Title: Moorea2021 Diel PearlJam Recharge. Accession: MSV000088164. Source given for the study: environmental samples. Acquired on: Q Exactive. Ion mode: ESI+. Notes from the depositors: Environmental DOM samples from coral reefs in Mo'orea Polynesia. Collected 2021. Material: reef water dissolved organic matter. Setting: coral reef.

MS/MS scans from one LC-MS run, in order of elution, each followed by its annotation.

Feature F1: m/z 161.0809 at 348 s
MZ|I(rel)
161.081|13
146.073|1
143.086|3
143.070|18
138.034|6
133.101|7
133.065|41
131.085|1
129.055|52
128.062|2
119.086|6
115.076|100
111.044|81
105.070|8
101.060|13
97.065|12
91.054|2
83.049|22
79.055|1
Composition C7H13O4+; not identified further. Possibly formed in the source.
Fragment ions: m/z 83.049 C5H7O+ (C2H6O3 lost); m/z 97.065 C6H9O+ (CH2O2 + H2O lost); m/z 101.060 C5H9O2+ (C2H4O2 lost); m/z 111.044 C6H7O2+ (CH6O2 lost); m/z 115.076 C6H11O2+ (CH2O2 lost); m/z 129.055 C6H9O3+ (CH4O lost); m/z 143.070 C7H11O3+ (H2O lost); m/z 161.081 C7H13O4+ (precursor)

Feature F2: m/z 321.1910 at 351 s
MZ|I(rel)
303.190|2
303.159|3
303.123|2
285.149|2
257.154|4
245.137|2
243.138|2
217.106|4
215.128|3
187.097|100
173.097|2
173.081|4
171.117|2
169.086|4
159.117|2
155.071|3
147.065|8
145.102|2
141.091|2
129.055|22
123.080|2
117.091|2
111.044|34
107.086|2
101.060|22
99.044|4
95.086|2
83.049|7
Ion C15H29O7+, likely [M+H]+ of C15H28O7; structure open.
Fragment ions: m/z 83.049 C5H7O+; m/z 101.060 C5H9O2+; m/z 111.044 C6H7O2+; m/z 129.055 C6H9O3+ (C9H20O4 lost); m/z 147.065 C6H11O4+ (C9H18O3 lost); m/z 173.081 C8H13O4+ (C7H16O3 lost); m/z 187.097 C9H15O4+ (C6H14O3 lost); m/z 217.106 C10H17O5+ (C5H12O2 lost)
Possible structures for C15H28O7 [M+H]+ (probability): CC(O)COC(C)COC(C)COC(=O)CCCCC(=O)O: 26%; CC(CO)OCC(C)OCC(C)OC(=O)CCCCC(=O)O: 12%; O=C(O)CCCCC(=O)OCCCOCCCOCCCO (in silico): 3%; none of these: 59%

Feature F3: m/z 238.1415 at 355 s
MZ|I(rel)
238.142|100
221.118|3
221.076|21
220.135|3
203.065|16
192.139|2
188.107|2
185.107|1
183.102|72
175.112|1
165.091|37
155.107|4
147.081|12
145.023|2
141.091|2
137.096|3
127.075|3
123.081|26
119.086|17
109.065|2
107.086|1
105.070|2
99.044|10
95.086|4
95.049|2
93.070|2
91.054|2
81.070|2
Composition C11H21NNaO3+; not identified further. Another ion of the same compound would help confirm this.
Fragment ions: m/z 95.086 C7H11+ (C4H10NNaO3 lost); m/z 99.044 C5H7O2+ (C6H14NNaO lost); m/z 119.086 C9H11+ (C2H10NNaO3 lost); m/z 123.081 C8H11O+ (C3H10NNaO2 lost); m/z 137.096 C9H13O+ (C2H8NNaO2 lost); m/z 147.081 C10H11O+ (CH10NNaO2 lost); m/z 155.107 C9H15O2+ (C2H6NNaO lost); m/z 165.091 C10H13O2+ (CH8NNaO lost); m/z 183.102 C10H15O3+ (CH6NNa lost); m/z 238.142 C11H21NNaO3+ (precursor)

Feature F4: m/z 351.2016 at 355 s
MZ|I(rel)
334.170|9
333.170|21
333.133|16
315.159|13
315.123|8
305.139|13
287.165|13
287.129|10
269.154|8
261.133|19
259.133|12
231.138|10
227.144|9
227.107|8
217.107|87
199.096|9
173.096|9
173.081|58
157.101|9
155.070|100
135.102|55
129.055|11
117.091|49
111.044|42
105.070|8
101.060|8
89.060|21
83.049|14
Ion C16H31O8+, likely [M+H]+ of C16H30O8; structure open. Likely class: Fatty Acyls.
Fragment ions: m/z 83.049 C5H7O+; m/z 89.060 C4H9O2+; m/z 101.060 C5H9O2+; m/z 105.070 C8H9+; m/z 111.044 C6H7O2+; m/z 117.091 C6H13O2+; m/z 129.055 C6H9O3+; m/z 135.102 C6H15O3+; m/z 155.070 C8H11O3+ (C8H20O5 lost); m/z 157.101 C12H13+ (C4H18O8 lost); m/z 173.081 C8H13O4+ (C8H18O4 lost); m/z 173.096 C12H13O+ (C4H18O7 lost); m/z 217.107 C10H17O5+ (C6H14O3 lost); m/z 231.138 C15H19O2+ (CH12O6 lost); m/z 261.133 C12H21O6+ (C4H10O2 lost)

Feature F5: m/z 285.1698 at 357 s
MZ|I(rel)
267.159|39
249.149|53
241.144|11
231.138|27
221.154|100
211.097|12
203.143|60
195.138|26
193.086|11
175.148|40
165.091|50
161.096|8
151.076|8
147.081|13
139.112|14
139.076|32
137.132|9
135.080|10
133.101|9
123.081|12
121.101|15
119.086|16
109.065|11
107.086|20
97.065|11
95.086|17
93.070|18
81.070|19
Level 3: related to the [M+H]+ ion of Isolactarorufin, CC1(C)CC2C(C1)C(C)(O)C13CC1(COC3=O)C2O, with +H2O (+18.0106 Da). That gives C15H25O5+. The scaffold is a hypothesis.
Fragment ions: m/z 81.070 C6H9+; m/z 93.070 C7H9+ (C8H16O5 lost); m/z 95.086 C7H11+ (C8H14O5 lost); m/z 97.065 C6H9O+ (C9H16O4 lost); m/z 107.086 C8H11+ (C7H14O5 lost); m/z 109.065 C7H9O+ (C8H16O4 lost); m/z 119.086 C9H11+ (C6H14O5 lost); m/z 123.081 C8H11O+ (C7H14O4 lost); m/z 133.101 C10H13+ (C5H12O5 lost); m/z 135.080 C9H11O+ (C6H14O4 lost); m/z 139.076 C8H11O2+ (C7H14O3 lost); m/z 147.081 C10H11O+ (C5H14O4 lost); m/z 151.076 C9H11O2+ (C6H14O3 lost); m/z 165.091 C10H13O2+ (C5H12O3 lost); m/z 175.148 C13H19+ (C2H6O5 lost); m/z 195.138 C12H19O2+ (C3H6O3 lost); m/z 203.143 C14H19O+ (CH6O4 lost); m/z 221.154 C14H21O2+ (CH2O2 + H2O lost); m/z 231.138 C15H19O2+ (3 H2O lost); m/z 249.149 C15H21O3+ (2 H2O lost); m/z 267.159 C15H23O4+ (H2O lost)

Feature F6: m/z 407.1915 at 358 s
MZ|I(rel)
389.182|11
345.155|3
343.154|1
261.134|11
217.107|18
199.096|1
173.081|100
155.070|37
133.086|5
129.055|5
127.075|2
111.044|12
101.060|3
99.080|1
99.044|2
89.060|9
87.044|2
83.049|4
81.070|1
Composition C18H31O10+; not identified further. Likely class: Carboxylic acids and derivatives.
Fragment ions: m/z 89.060 C4H9O2+; m/z 111.044 C6H7O2+; m/z 129.055 C6H9O3+; m/z 133.086 C6H13O3+; m/z 155.070 C8H11O3+; m/z 173.081 C8H13O4+; m/z 217.107 C10H17O5+ (C8H14O5 lost); m/z 261.134 C12H21O6+ (C6H10O4 lost); m/z 389.182 C18H29O9+ (H2O lost)

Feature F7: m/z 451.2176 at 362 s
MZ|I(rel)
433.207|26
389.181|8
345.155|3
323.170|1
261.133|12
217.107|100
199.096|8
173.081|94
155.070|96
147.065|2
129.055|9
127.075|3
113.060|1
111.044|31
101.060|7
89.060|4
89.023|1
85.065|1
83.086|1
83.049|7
Ion C20H35O11+, likely [M+H]+ of C20H34O11; structure open. Likely class: Carboxylic acids and derivatives.
Fragment ions: m/z 83.049 C5H7O+; m/z 101.060 C5H9O2+; m/z 111.044 C6H7O2+; m/z 129.055 C6H9O3+; m/z 155.070 C8H11O3+; m/z 173.081 C8H13O4+; m/z 199.096 C10H15O4+; m/z 217.107 C10H17O5+; m/z 261.133 C12H21O6+ (C8H14O5 lost); m/z 389.181 C18H29O9+ (C2H6O2 lost); m/z 433.207 C20H33O10+ (H2O lost)
Possible structures for C20H34O11 [M+H]+ (probability): O=C(O)CCCCC(=O)OCCOCCOC(=O)CCCCC(=O)OCCOCCO (in silico): 8%; O=C(CCCCC(=O)OCCOCCOC(=O)CCCCC(=O)OCCO)OCCO (in silico): 6%; none of these: 86%

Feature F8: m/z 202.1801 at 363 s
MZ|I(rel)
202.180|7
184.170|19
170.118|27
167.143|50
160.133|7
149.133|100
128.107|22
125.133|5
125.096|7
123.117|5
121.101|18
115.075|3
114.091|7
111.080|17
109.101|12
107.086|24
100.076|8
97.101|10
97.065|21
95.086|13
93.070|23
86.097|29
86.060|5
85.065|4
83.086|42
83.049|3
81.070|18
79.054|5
Composition C11H24NO2+; not identified further.
Fragment ions: m/z 79.054 C6H7+ (C5H17NO2 lost); m/z 81.070 C6H9+ (C5H15NO2 lost); m/z 83.086 C6H11+ (C5H13NO2 lost); m/z 85.065 C5H9O+ (C6H15NO lost); m/z 86.060 C4H8NO+ (C7H16O lost); m/z 86.097 C5H12N+ (C6H12O2 lost); m/z 93.070 C7H9+ (C4H15NO2 lost); m/z 95.086 C7H11+ (C4H13NO2 lost); m/z 97.065 C6H9O+ (C5H15NO lost); m/z 97.101 C7H13+ (C4H11NO2 lost); m/z 100.076 C5H10NO+ (C6H14O lost); m/z 107.086 C8H11+ (C3H13NO2 lost); m/z 109.101 C8H13+ (C3H11NO2 lost); m/z 111.080 C7H11O+ (C4H13NO lost); m/z 114.091 C6H12NO+ (C5H12O lost); m/z 121.101 C9H13+ (C2H11NO2 lost); m/z 123.117 C9H15+ (C2H9NO2 lost); m/z 125.096 C8H13O+ (C3H11NO lost); m/z 125.133 C9H17+ (C2H7NO2 lost); m/z 128.107 C7H14NO+ (C4H10O lost); m/z 149.133 C11H17+ (2 H2O + NH3 lost); m/z 160.133 C8H18NO2+ (C3H6 lost); m/z 167.143 C11H19O+ (H2O + NH3 lost); m/z 184.170 C11H22NO+ (H2O lost); m/z 202.180 C11H24NO2+ (precursor)

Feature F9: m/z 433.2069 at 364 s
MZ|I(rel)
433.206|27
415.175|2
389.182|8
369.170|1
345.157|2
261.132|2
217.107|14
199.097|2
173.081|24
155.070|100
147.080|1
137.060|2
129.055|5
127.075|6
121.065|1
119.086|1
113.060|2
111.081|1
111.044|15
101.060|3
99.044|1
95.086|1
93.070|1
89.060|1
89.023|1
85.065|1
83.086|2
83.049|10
Composition C20H33O10+; not identified further. Possibly an in-source product of F7.
Fragment ions: m/z 83.049 C5H7O+; m/z 111.044 C6H7O2+; m/z 127.075 C7H11O2+; m/z 129.055 C6H9O3+; m/z 155.070 C8H11O3+; m/z 173.081 C8H13O4+; m/z 217.107 C10H17O5+; m/z 389.182 C18H29O9+ (C2H4O lost); m/z 433.206 C20H33O10+ (precursor)

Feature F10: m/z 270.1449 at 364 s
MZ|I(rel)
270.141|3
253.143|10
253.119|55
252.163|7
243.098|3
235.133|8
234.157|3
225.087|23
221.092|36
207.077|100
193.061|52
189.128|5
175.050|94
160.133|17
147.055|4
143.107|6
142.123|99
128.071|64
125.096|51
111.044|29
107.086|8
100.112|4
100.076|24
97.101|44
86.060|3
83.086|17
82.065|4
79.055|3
Tentative composition C12H20N3O4+.
Fragment ions: m/z 82.065 C5H8N+ (C7H12N2O4 lost); m/z 83.086 C6H11+ (C6H9N3O4 lost); m/z 97.101 C7H13+ (C5H7N3O4 lost); m/z 100.076 C5H10NO+ (C7H10N2O3 lost); m/z 107.086 C8H11+ (C4H9N3O4 lost); m/z 111.044 C6H7O2+ (C6H13N3O2 lost); m/z 125.096 C8H13O+ (C4H7N3O3 lost); m/z 128.071 C6H10NO2+ (C6H10N2O2 lost); m/z 142.123 C8H16NO+ (C4H4N2O3 lost); m/z 143.107 C8H15O2+ (C4H5N3O2 lost); m/z 160.133 C8H18NO2+ (C4H2N2O2 lost); m/z 175.050 C9H7N2O2+ (C3H13NO2 lost); m/z 193.061 C9H9N2O3+ (C3H11NO lost); m/z 207.077 C10H11N2O3+ (C2H9NO lost); m/z 221.092 C11H13N2O3+ (CH7NO lost); m/z 225.087 C10H13N2O4+ (C2H7N lost); m/z 253.119 C12H17N2O4+ (NH3 lost); m/z 253.143 C12H19N3O3+•

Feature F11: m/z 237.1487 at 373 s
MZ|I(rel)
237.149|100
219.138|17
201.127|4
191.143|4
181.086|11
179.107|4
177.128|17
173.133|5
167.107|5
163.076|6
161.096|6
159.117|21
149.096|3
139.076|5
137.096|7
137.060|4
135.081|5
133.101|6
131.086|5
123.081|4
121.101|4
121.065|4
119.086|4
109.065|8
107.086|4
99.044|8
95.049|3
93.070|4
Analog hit: Dihydroartemisinin | CC1CCC2C(C)C(O)OC3OC4(C)CCC1C32OO4 | [M+H-2H2O]+ | delta -12.0000 | -C. Ion formula C14H21O3+. The formula is firmer than the structure.
Fragment ions: m/z 93.070 C7H9+ (C7H12O3 lost); m/z 95.049 C6H7O+ (C8H14O2 lost); m/z 107.086 C8H11+ (C6H10O3 lost); m/z 109.065 C7H9O+ (C7H12O2 lost); m/z 119.086 C9H11+ (C5H10O3 lost); m/z 121.065 C8H9O+ (C6H12O2 lost); m/z 121.101 C9H13+ (C5H8O3 lost); m/z 123.081 C8H11O+ (C6H10O2 lost); m/z 131.086 C10H11+ (C4H10O3 lost); m/z 133.101 C10H13+ (C4H8O3 lost); m/z 135.081 C9H11O+ (C5H10O2 lost); m/z 137.060 C8H9O2+ (C6H12O lost); m/z 137.096 C9H13O+ (C5H8O2 lost); m/z 139.076 C8H11O2+ (C6H10O lost); m/z 149.096 C10H13O+ (C4H8O2 lost); m/z 159.117 C12H15+ (C2H6O3 lost); m/z 161.096 C11H13O+ (C3H8O2 lost); m/z 167.107 C10H15O2+ (C4H6O lost); m/z 173.133 C13H17+ (CH2O2 + H2O lost); m/z 177.128 C12H17O+ (C2H4O2 lost); m/z 179.107 C11H15O2+ (C3H6O lost); m/z 191.143 C13H19O+ (CH2O2 lost); m/z 201.127 C14H17O+ (2 H2O lost); m/z 219.138 C14H19O2+ (H2O lost); m/z 237.149 C14H21O3+ (precursor)

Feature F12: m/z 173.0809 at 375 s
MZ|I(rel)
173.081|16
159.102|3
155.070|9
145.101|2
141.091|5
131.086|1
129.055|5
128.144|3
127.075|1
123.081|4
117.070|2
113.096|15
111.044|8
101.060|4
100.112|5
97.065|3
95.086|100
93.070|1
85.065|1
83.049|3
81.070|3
Composition C8H13O4+; not identified further. Possibly formed in the source.
Fragment ions: m/z 95.086 C7H11+ (CH2O4 lost); m/z 111.044 C6H7O2+ (C2H6O2 lost); m/z 129.055 C6H9O3+ (C2H4O lost); m/z 155.070 C8H11O3+ (H2O lost); m/z 173.081 C8H13O4+ (precursor)

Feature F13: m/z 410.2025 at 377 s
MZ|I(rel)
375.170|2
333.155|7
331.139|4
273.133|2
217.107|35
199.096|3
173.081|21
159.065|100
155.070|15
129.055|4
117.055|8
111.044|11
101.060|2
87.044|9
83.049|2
Ion C17H32NO10+, likely [M+NH4]+ of C17H28O10; structure open.
Fragment ions: m/z 87.044 C4H7O2+; m/z 111.044 C6H7O2+; m/z 117.055 C5H9O3+; m/z 155.070 C8H11O3+; m/z 159.065 C7H11O4+; m/z 173.081 C8H13O4+; m/z 217.107 C10H17O5+ (C7H15NO5 lost); m/z 331.139 C15H23O8+ (C2H9NO2 lost); m/z 333.155 C15H25O8+ (C2H7NO2 lost)

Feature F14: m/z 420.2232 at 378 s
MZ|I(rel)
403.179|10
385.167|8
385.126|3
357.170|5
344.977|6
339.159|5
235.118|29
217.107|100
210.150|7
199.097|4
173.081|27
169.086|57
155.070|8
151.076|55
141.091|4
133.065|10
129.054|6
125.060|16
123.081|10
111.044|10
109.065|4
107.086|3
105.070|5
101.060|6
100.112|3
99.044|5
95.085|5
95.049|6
Ion C19H34NO9+, likely [M+NH4]+ of C19H30O9; structure open.
Fragment ions: m/z 95.049 C6H7O+; m/z 95.085 C7H11+; m/z 99.044 C5H7O2+; m/z 101.060 C5H9O2+; m/z 105.070 C8H9+; m/z 111.044 C6H7O2+; m/z 123.081 C8H11O+; m/z 125.060 C7H9O2+; m/z 129.054 C6H9O3+; m/z 133.065 C9H9O+; m/z 151.076 C9H11O2+; m/z 155.070 C8H11O3+; m/z 169.086 C9H13O3+; m/z 173.081 C8H13O4+; m/z 199.097 C10H15O4+; m/z 210.150 C12H20NO2+; m/z 217.107 C10H17O5+; m/z 235.118 C10H19O6+ (C9H15NO3 lost)

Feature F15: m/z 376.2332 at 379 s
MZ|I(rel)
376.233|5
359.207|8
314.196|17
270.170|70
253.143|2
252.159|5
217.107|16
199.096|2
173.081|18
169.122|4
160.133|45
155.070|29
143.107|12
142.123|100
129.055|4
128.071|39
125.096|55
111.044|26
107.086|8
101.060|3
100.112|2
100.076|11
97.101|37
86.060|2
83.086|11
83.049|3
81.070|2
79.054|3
Composition C18H34NO7+; not identified further.
Fragment ions: m/z 83.086 C6H11+; m/z 97.101 C7H13+; m/z 100.076 C5H10NO+; m/z 107.086 C8H11+; m/z 111.044 C6H7O2+; m/z 125.096 C8H13O+; m/z 128.071 C6H10NO2+; m/z 142.123 C8H16NO+; m/z 143.107 C8H15O2+; m/z 155.070 C8H11O3+; m/z 160.133 C8H18NO2+; m/z 169.122 C10H17O2+; m/z 173.081 C8H13O4+; m/z 217.107 C10H17O5+ (C8H17NO2 lost); m/z 270.170 C14H24NO4+ (C4H10O3 lost); m/z 314.196 C16H28NO5+ (C2H6O2 lost); m/z 359.207 C18H31O7+ (NH3 lost); m/z 376.233 C18H34NO7+ (precursor)

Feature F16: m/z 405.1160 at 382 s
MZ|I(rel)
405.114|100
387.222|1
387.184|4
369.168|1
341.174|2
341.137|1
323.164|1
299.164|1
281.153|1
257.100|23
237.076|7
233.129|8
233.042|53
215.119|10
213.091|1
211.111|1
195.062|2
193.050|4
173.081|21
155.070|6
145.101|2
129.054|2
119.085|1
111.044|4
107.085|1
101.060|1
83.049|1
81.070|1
Ion C18H22NaO9+, likely [M+Na]+ of C18H22O9; structure open.
Fragment ions: m/z 111.044 C6H7O2+; m/z 155.070 C8H11O3+; m/z 173.081 C8H13O4+; m/z 193.050 C10H9O4+; m/z 233.042 C10H10NaO5+ (C8H12O4 lost); m/z 237.076 C12H13O5+ (C6H9NaO4 lost); m/z 257.100 C10H18NaO6+ (C8H4O3 lost); m/z 405.114 C18H22NaO9+ (precursor)

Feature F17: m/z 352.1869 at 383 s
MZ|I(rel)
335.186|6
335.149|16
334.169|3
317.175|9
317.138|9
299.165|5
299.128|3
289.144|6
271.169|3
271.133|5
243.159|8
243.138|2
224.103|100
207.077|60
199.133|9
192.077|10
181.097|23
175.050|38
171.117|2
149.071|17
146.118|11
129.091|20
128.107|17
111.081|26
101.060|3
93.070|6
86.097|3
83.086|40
Ion C17H26N3O5+, likely [M+H]+ of C17H25N3O5; structure open.
Fragment ions: m/z 83.086 C6H11+; m/z 93.070 C7H9+; m/z 111.081 C7H11O+; m/z 128.107 C7H14NO+; m/z 129.091 C7H13O2+; m/z 146.118 C7H16NO2+; m/z 149.071 C8H9N2O+; m/z 175.050 C9H7N2O2+ (C8H19NO3 lost); m/z 181.097 C9H13N2O2+ (C8H13NO3 lost); m/z 192.077 C9H10N3O2+ (C8H16O3 lost); m/z 199.133 C11H19O3+ (C6H7N3O2 lost); m/z 207.077 C10H11N2O3+ (C7H15NO2 lost); m/z 224.103 C10H14N3O3+ (C7H12O2 lost); m/z 243.159 C13H23O4+ (C4H3N3O lost)

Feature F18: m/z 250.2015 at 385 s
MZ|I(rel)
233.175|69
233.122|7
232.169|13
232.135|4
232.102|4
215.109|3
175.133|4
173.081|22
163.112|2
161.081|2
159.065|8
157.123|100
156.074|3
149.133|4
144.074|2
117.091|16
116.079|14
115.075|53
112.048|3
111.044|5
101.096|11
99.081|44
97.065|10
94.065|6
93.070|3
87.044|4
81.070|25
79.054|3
Ion C12H28NO4+, likely [M+NH4]+ of C12H24O4; structure open.
Fragment ions: m/z 81.070 C6H9+ (C6H19NO4 lost); m/z 87.044 C4H7O2+ (C8H21NO2 lost); m/z 97.065 C6H9O+ (C6H19NO3 lost); m/z 99.081 C6H11O+ (C6H17NO3 lost); m/z 101.096 C6H13O+ (C6H15NO3 lost); m/z 111.044 C6H7O2+ (C6H21NO2 lost); m/z 115.075 C6H11O2+ (C6H17NO2 lost); m/z 117.091 C6H13O2+ (C6H15NO2 lost); m/z 157.123 C9H17O2+ (C3H11NO2 lost); m/z 233.175 C12H25O4+ (NH3 lost)

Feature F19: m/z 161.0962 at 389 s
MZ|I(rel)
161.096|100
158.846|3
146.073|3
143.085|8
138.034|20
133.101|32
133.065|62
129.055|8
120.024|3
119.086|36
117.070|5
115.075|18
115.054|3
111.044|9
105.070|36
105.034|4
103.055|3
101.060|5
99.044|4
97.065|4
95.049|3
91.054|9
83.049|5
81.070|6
Composition C11H13O+; not identified further.
Fragment ions: m/z 81.070 C6H9+ (C5H4O lost); m/z 83.049 C5H7O+ (C6H6 lost); m/z 91.054 C7H7+ (C4H6O lost); m/z 95.049 C6H7O+ (C5H6 lost); m/z 97.065 C6H9O+ (C5H4 lost); m/z 103.055 C8H7+ (C3H6O lost); m/z 105.034 C7H5O+ (C4H8 lost); m/z 105.070 C8H9+ (C3H4O lost); m/z 115.054 C9H7+ (C2H6O lost); m/z 117.070 C9H9+ (C2H4O lost); m/z 119.086 C9H11+ (C2H2O lost); m/z 133.065 C9H9O+ (C2H4 lost); m/z 133.101 C10H13+ (CO lost); m/z 143.085 C11H11+ (H2O lost); m/z 161.096 C11H13O+ (precursor)

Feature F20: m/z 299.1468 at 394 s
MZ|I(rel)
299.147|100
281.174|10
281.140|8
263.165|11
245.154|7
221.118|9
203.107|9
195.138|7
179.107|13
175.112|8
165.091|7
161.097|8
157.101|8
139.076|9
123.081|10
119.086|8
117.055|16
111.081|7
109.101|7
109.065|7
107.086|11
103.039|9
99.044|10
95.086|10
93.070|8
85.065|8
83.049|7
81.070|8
Ion C13H24NaO6+, likely [M+Na]+ of C13H24O6; structure open. Another ion of the same compound would help confirm this.
Fragment ions: m/z 81.070 C6H9+; m/z 83.049 C5H7O+; m/z 85.065 C5H9O+; m/z 93.070 C7H9+; m/z 95.086 C7H11+; m/z 99.044 C5H7O2+; m/z 103.039 C4H7O3+ (C9H17NaO3 lost); m/z 107.086 C8H11+ (C5H13NaO6 lost); m/z 109.065 C7H9O+ (C6H15NaO5 lost); m/z 109.101 C8H13+ (C5H11NaO6 lost); m/z 111.081 C7H11O+ (C6H13NaO5 lost); m/z 117.055 C5H9O3+ (C8H15NaO3 lost); m/z 119.086 C9H11+ (C4H13NaO6 lost); m/z 123.081 C8H11O+ (C5H13NaO5 lost); m/z 139.076 C8H11O2+ (C5H13NaO4 lost); m/z 157.101 C12H13+ (CH11NaO6 lost); m/z 161.097 C11H13O+ (C2H11NaO5 lost); m/z 165.091 C10H13O2+ (C3H11NaO4 lost); m/z 175.112 C12H15O+ (CH9NaO5 lost); m/z 179.107 C11H15O2+ (C2H9NaO4 lost); m/z 195.138 C12H19O2+ (CH5NaO4 lost); m/z 203.107 C13H15O2+ (H9NaO4 lost); m/z 221.118 C13H17O3+ (H7NaO3 lost); m/z 299.147 C13H24NaO6+ (precursor)

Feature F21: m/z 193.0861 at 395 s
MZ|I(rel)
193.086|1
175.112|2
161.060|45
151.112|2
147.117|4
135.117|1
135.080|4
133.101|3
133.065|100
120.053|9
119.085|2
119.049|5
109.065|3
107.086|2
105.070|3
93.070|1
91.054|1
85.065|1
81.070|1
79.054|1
Composition C11H13O3+; not identified further.
Fragment ions: m/z 119.049 C8H7O+ (C3H6O2 lost); m/z 133.065 C9H9O+ (C2H4O2 lost); m/z 135.080 C9H11O+ (C2H2O2 lost); m/z 161.060 C10H9O2+ (CH4O lost); m/z 193.086 C11H13O3+ (precursor)

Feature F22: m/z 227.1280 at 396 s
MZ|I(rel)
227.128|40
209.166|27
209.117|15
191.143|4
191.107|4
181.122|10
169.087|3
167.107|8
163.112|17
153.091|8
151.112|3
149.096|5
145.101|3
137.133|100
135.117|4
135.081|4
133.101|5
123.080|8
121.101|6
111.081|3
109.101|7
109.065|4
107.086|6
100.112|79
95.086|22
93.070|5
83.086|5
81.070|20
Ion C12H19O4+, likely [M+H]+ of C12H18O4; structure open.
Fragment ions: m/z 81.070 C6H9+ (C6H10O4 lost); m/z 83.086 C6H11+ (C6H8O4 lost); m/z 93.070 C7H9+ (C5H10O4 lost); m/z 95.086 C7H11+ (C5H8O4 lost); m/z 107.086 C8H11+ (C4H8O4 lost); m/z 109.101 C8H13+ (C4H6O4 lost); m/z 121.101 C9H13+ (C3H6O4 lost); m/z 123.080 C8H11O+ (C4H8O3 lost); m/z 133.101 C10H13+ (C2H6O4 lost); m/z 137.133 C10H17+ (C2H2O4 lost); m/z 149.096 C10H13O+ (C2H6O3 lost); m/z 153.091 C9H13O2+ (C3H6O2 lost); m/z 163.112 C11H15O+ (CH2O2 + H2O lost); m/z 167.107 C10H15O2+ (C2H4O2 lost); m/z 181.122 C11H17O2+ (CH2O2 lost); m/z 191.107 C12H15O2+ (2 H2O lost); m/z 209.117 C12H17O3+ (H2O lost); m/z 227.128 C12H19O4+ (precursor)
